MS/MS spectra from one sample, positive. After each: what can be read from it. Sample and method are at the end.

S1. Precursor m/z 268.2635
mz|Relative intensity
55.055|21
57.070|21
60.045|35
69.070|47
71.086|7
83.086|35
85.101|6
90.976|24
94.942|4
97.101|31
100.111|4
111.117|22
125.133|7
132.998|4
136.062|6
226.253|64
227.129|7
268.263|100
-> Best ion formula, uncertain: C17H34NO+. It comes off at 706 s.
Fragment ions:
- m/z 268.263 precursor
- m/z 226.253 C15H32N+ loss of C2H2O
- m/z 125.133 C9H17+ loss of C8H17NO
- m/z 111.117 C8H15+ loss of C9H19NO
- m/z 100.111 C6H14N+ loss of C11H20O
- m/z 97.101 C7H13+ loss of C10H21NO
- m/z 85.101 C6H13+ loss of C11H21NO
- m/z 83.086 C6H11+ loss of C11H23NO
- m/z 71.086 C5H11+ loss of C12H23NO
- m/z 69.070 C5H9+ loss of C12H25NO
- m/z 60.045 C2H6NO+
- m/z 57.070 C4H9+
- m/z 55.055 C4H7+

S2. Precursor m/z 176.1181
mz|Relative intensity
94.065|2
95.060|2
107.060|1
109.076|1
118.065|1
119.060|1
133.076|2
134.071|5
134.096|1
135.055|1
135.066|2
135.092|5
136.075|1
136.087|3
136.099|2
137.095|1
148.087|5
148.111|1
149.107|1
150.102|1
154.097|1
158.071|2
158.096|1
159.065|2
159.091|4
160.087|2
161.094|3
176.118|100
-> Ion formula C10H14N3+; adduct and structure open. It comes off at 708 s.
Fragment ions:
- m/z 176.118 precursor
- m/z 161.094 C9H11N3+•
- m/z 160.087 C9H10N3+ loss of CH4
- m/z 159.091 C10H11N2+ loss of NH3
- m/z 150.102 C8H12N3+ loss of C2H2
- m/z 149.107 C9H13N2+ loss of HCN
- m/z 148.087 C8H10N3+ loss of C2H4
- m/z 137.095 C7H11N3+•
- m/z 136.099 C8H12N2+•
- m/z 136.087 C7H10N3+ loss of C3H4
- m/z 135.092 C8H11N2+ loss of C2H3N
- m/z 134.096 C9H12N+ loss of CH2N2
- m/z 134.071 C7H8N3+ loss of C3H6
- m/z 133.076 C8H9N2+ loss of C2H5N
- m/z 119.060 C7H7N2+ loss of C3H7N
- m/z 118.065 C8H8N+ loss of C2H6N2
- m/z 109.076 C6H9N2+ loss of C4H5N
- m/z 107.060 C6H7N2+ loss of C4H7N
- m/z 95.060 C5H7N2+ loss of C5H7N
- m/z 94.065 C6H8N+ loss of C4H6N2

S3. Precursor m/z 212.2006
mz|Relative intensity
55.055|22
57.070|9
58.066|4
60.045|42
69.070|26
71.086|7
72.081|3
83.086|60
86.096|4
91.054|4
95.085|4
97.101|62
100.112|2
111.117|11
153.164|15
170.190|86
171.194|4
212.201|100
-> Ion formula C13H26NO+; adduct and structure open. It comes off at 709 s.
Fragment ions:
- m/z 212.201 precursor
- m/z 170.190 C11H24N+ loss of C2H2O
- m/z 153.164 C11H21+ loss of C2H5NO
- m/z 111.117 C8H15+ loss of C5H11NO
- m/z 97.101 C7H13+ loss of C6H13NO
- m/z 95.085 C7H11+ loss of C6H15NO
- m/z 91.054 C7H7+ loss of C6H19NO
- m/z 86.096 C5H12N+ loss of C8H14O
- m/z 83.086 C6H11+ loss of C7H15NO
- m/z 71.086 C5H11+ loss of C8H15NO
- m/z 69.070 C5H9+ loss of C8H17NO
- m/z 60.045 C2H6NO+ loss of C11H20
- m/z 58.066 C3H8N+ loss of C10H18O
- m/z 57.070 C4H9+ loss of C9H17NO
- m/z 55.055 C4H7+ loss of C9H19NO

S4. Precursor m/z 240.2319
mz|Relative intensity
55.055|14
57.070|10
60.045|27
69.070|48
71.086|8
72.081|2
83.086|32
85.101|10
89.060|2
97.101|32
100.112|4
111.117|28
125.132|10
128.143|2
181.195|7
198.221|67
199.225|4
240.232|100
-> Ion formula C15H30NO+; adduct and structure open. It comes off at 709 s.
Fragment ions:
- m/z 240.232 precursor
- m/z 198.221 C13H28N+ loss of C2H2O
- m/z 181.195 C13H25+ loss of C2H5NO
- m/z 125.132 C9H17+ loss of C6H13NO
- m/z 111.117 C8H15+ loss of C7H15NO
- m/z 100.112 C6H14N+ loss of C9H16O
- m/z 97.101 C7H13+ loss of C8H17NO
- m/z 85.101 C6H13+ loss of C9H17NO
- m/z 83.086 C6H11+ loss of C9H19NO
- m/z 71.086 C5H11+ loss of C10H19NO
- m/z 69.070 C5H9+ loss of C10H21NO
- m/z 60.045 C2H6NO+ loss of C13H24
- m/z 57.070 C4H9+ loss of C11H21NO
- m/z 55.055 C4H7+ loss of C11H23NO

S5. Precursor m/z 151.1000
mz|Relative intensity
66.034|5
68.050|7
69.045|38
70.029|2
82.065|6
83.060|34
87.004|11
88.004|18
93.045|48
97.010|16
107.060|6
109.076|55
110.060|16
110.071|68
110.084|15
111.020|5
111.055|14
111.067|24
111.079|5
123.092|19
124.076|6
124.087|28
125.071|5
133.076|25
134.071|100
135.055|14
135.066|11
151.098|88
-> Ion formula C7H11N4+; adduct and structure open. It comes off at 710 s.
Fragment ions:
- m/z 151.098 precursor
- m/z 135.066 C6H7N4+ loss of CH4
- m/z 134.071 C7H8N3+ loss of NH3
- m/z 124.087 C6H10N3+ loss of HCN
- m/z 111.067 C4H7N4+ loss of C3H4
- m/z 110.071 C5H8N3+ loss of C2H3N
- m/z 109.076 C6H9N2+ loss of CH2N2
- m/z 107.060 C6H7N2+ loss of CH4N2
- m/z 93.045 C5H5N2+ loss of C2H6N2
- m/z 83.060 C4H7N2+ loss of C3H4N2
- m/z 82.065 C5H8N+ loss of C2H3N3
- m/z 69.045 C3H5N2+ loss of C4H6N2
- m/z 68.050 C4H6N+ loss of C3H5N3
- m/z 66.034 C4H4N+ loss of C3H7N3

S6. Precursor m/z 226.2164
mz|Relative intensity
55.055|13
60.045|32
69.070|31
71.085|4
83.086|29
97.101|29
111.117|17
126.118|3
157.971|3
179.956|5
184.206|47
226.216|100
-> Ion formula C14H28NO+; adduct and structure open. It comes off at 711 s.
Fragment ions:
- m/z 226.216 precursor
- m/z 184.206 C12H26N+ loss of C2H2O
- m/z 111.117 C8H15+ loss of C6H13NO
- m/z 97.101 C7H13+ loss of C7H15NO
- m/z 83.086 C6H11+ loss of C8H17NO
- m/z 71.085 C5H11+ loss of C9H17NO
- m/z 69.070 C5H9+ loss of C9H19NO
- m/z 60.045 C2H6NO+ loss of C12H22
- m/z 55.055 C4H7+ loss of C10H21NO

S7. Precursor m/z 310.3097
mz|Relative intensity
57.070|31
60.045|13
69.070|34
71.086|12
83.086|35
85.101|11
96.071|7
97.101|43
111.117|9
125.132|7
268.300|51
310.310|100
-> Ion formula C20H40NO+; adduct and structure open. It comes off at 713 s.
Fragment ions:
- m/z 310.310 precursor
- m/z 268.300 C18H38N+ loss of C2H2O
- m/z 125.132 C9H17+ loss of C11H23NO
- m/z 111.117 C8H15+ loss of C12H25NO
- m/z 97.101 C7H13+
- m/z 85.101 C6H13+
- m/z 83.086 C6H11+
- m/z 71.086 C5H11+
- m/z 69.070 C5H9+
- m/z 60.045 C2H6NO+
- m/z 57.070 C4H9+
Structure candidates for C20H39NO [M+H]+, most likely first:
- N-[(Z)-octadec-9-enyl]acetamide, CCCCCCCCC=CCCCCCCCCNC(C)=O, p=0.30
- other, p=0.70

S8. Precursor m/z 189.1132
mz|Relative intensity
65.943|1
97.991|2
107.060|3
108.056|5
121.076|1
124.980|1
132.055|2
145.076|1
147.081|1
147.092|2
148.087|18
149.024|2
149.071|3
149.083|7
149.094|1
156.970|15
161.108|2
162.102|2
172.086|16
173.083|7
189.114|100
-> Ion formula C10H13N4+; adduct and structure open. It comes off at 713 s.
Fragment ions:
- m/z 189.114 precursor
- m/z 173.083 C9H9N4+ loss of CH4
- m/z 172.086 C10H10N3+ loss of NH3
- m/z 162.102 C9H12N3+ loss of HCN
- m/z 149.083 C7H9N4+ loss of C3H4
- m/z 148.087 C8H10N3+ loss of C2H3N
- m/z 147.092 C9H11N2+ loss of CH2N2
- m/z 145.076 C9H9N2+ loss of CH4N2
- m/z 132.055 C7H6N3+ loss of C3H7N
- m/z 121.076 C7H9N2+ loss of C3H4N2
- m/z 108.056 C5H6N3+ loss of C5H7N
- m/z 107.060 C6H7N2+ loss of C4H6N2

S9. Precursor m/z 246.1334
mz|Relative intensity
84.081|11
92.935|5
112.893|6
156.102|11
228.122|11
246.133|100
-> Ion C11H20NO5+, likely [M+H]+ of C11H19NO5; structure open. It comes off at 745 s.
Fragment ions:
- m/z 246.133 precursor
- m/z 228.122 C11H18NO4+ loss of H2O
- m/z 156.102 C8H14NO2+ loss of C3H6O3
- m/z 84.081 C5H10N+ loss of C6H10O5
Structure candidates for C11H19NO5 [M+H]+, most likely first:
- CC(=O)NC1C(C(C)C)OC2(CO)OC1C2O, p=0.08
- 3-(4-carbamoyl-2-methylhexanoyl)oxypropanoic acid, CCC(CC(C)C(=O)OCCC(=O)O)C(N)=O, p=0.04
- other, p=0.88

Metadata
Source given for the study: C57BL/6N
MS platform: Q Exactive
Study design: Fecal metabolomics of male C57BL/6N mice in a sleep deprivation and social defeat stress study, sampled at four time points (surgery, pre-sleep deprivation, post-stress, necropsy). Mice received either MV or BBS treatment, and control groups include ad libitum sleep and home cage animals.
Material: control food
Latitude and longitude as deposited: 42.06 N, 87.67 W
Method: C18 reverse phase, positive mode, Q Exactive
Time: necropsy
Extract: methanol-water (1:1)
Title: ONR Primary - Stool
